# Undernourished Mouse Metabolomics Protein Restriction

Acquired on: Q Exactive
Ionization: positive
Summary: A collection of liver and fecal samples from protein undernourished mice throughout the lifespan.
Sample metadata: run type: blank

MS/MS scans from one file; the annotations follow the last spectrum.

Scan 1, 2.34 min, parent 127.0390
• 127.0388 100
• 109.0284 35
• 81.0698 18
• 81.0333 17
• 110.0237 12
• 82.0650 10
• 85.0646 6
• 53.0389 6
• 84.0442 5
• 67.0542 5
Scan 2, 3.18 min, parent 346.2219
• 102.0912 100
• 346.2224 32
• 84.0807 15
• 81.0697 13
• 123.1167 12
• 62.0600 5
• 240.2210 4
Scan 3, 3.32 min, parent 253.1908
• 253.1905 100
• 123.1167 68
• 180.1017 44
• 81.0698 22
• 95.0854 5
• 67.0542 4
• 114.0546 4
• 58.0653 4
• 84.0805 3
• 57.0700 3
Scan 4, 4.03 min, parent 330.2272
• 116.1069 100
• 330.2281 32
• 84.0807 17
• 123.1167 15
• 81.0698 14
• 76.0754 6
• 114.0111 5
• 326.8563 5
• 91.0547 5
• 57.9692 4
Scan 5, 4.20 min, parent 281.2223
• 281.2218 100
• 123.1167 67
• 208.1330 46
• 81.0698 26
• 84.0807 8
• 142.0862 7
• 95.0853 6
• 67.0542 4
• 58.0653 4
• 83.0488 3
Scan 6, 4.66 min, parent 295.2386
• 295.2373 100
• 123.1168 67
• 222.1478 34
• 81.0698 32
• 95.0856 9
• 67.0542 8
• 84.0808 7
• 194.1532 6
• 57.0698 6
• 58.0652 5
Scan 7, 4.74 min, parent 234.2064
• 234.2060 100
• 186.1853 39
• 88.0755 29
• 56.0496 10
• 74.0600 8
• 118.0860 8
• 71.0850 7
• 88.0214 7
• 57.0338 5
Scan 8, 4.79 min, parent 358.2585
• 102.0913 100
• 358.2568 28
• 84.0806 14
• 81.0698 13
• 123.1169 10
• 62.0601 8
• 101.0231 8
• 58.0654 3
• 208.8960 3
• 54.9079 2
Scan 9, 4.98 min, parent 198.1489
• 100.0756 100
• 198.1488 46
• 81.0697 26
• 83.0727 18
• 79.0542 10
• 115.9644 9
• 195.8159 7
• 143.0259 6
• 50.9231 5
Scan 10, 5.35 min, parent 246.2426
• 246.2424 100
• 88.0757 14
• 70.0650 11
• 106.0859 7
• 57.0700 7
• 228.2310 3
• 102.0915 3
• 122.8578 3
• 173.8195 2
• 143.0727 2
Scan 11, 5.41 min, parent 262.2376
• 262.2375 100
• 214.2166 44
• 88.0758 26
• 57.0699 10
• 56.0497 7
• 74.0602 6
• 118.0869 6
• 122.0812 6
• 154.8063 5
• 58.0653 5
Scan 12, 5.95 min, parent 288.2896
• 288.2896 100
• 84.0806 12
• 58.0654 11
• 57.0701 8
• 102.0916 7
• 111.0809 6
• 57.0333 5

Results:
1 (127.0390): Ion formula C6H7O3+; adduct and structure open.
2 (346.2219): C17H32NO6+; most likely C17H31NO6 as [M+H]+. No structure assigned.
Chance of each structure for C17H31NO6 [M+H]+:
  CC1(C)CC(OC(=O)CCC(=O)OCCO)CC(C)(C)N1CCO (in silico) (16%)
  CC1(C)CC(OCCOC(=O)CCC(=O)O)CC(C)(C)N1CCO (in silico) (5%)
  not listed (79%)
3 (253.1908): Ion formula C14H25N2O2+; adduct and structure open.
4 (330.2272): C17H32NO5+; most likely C17H31NO5 as [M+H]+. No structure assigned. Likely class: Fatty Acyls.
Chance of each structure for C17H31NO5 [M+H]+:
  COCCN1C(C)(C)CC(OC(=O)CCCC(=O)O)CC1(C)C (in silico) (9%)
  COCCN1C(C)(C)CC(OC(=O)CCC(=O)OC)CC1(C)C (in silico) (6%)
  not listed (85%)
5 (281.2223): C16H29N2O2+; most likely C16H28N2O2 as [M+H]+. No structure assigned.
Chance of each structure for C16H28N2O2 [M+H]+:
  CC(C)C1CC(=O)N(C2CC(C)(C)NC(C)(C)C2)C1=O (23%)
  CCCC1CC(=O)N(C2CC(C)(C)NC(C)(C)C2)C1=O (8%)
  not listed (69%)
6 (295.2386): C17H31N2O2+; most likely C17H30N2O2 as [M+H]+. No structure assigned.
Chance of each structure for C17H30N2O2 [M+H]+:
  CC1(C)CC(N2C(=O)CC(C(C)(C)C)C2=O)CC(C)(C)N1 (7%)
  CCC(C)C1CC(=O)N(C2CC(C)(C)NC(C)(C)C2)C1=O (5%)
  CCCCC1CC(=O)N(C2CC(C)(C)NC(C)(C)C2)C1=O (4%)
  CC(C)CC1CC(=O)N(C2CC(C)(C)NC(C)(C)C2)C1=O (3%)
  not listed (81%)
7 (234.2064): Ion formula C12H28NO3+; adduct and structure open. Likely class: Organonitrogen compounds.
8 (358.2585): Best ion formula, uncertain: C19H36NO5+.
Chance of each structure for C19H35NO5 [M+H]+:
  CCCCOC(=O)CCC(=O)OC1CC(C)(C)N(CCO)C(C)(C)C1 (in silico) (12%)
  not listed (88%)
9 (198.1489): Ion formula C11H20NO2+; adduct and structure open.
10 (246.2426): Ion formula C14H32NO2+; adduct and structure open.
11 (262.2376): Ion formula C14H32NO3+; adduct and structure open.
12 (288.2896): Ion formula C17H38NO2+; adduct and structure open.
